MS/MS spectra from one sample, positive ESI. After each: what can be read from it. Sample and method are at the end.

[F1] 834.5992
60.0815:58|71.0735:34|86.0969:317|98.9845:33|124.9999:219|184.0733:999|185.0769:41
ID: Main product ions: 184.0733 C5H15NO4P+, 124.9999 C2H6O4P+, 86.0969 C5H12N+, 60.0815 C3H10N+. Fragments are those of a phosphatidylcholine. Mass fits PC 40:6, C48H84NO8P, as [M+H]+. RT = 191 s

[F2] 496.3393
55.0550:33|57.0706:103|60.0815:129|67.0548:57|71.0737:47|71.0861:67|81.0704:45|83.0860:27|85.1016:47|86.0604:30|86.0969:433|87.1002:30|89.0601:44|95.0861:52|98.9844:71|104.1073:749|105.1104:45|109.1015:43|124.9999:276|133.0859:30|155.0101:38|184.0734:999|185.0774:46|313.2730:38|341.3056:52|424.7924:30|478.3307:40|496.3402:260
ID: Peaks explained: 184.0734 C5H15NO4P+, 104.1073 C5H14NO+. [M+H]+ of LPC 16:0, C24H50NO7P (rule-based lipid annotation). RT = 189 s

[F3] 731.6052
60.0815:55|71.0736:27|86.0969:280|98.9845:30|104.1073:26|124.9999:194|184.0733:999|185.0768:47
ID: Fragment formulas: 184.0733 C5H15NO4P+, 124.9999 C2H6O4P+, 86.0969 C5H12N+, 60.0815 C3H10N+. Lipid: SM 36:1;O2 (C41H83N2O6P, [M+H]+). Sum composition; the individual chains are not resolved. RT = 190 s

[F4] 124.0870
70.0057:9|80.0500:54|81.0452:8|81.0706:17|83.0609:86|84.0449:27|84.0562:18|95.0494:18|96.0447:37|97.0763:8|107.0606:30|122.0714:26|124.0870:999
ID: Peaks explained: 107.0606 C6H7N2+, 83.0609 C4H7N2+, 80.0500 C5H6N+. Ion formula C6H10N3+; adduct and structure open. RT = 188 s

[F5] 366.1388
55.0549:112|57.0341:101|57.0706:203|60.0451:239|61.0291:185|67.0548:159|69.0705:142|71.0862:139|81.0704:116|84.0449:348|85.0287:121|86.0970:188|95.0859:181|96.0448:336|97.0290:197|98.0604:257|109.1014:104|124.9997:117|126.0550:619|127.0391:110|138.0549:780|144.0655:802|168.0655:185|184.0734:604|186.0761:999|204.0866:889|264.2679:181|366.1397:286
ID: Precursor ion composition C14H24NO10+; no structure assigned. RT = 189 s

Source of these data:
Organism: Mus musculus
Mass spectrometer: Q Exactive
Material: heart slices
Extract: methanol-water (1:1)
Method: C8 column, positive mode, Q Exactive
Latitude and longitude as deposited: 35.19 N, 97.44 W
Project: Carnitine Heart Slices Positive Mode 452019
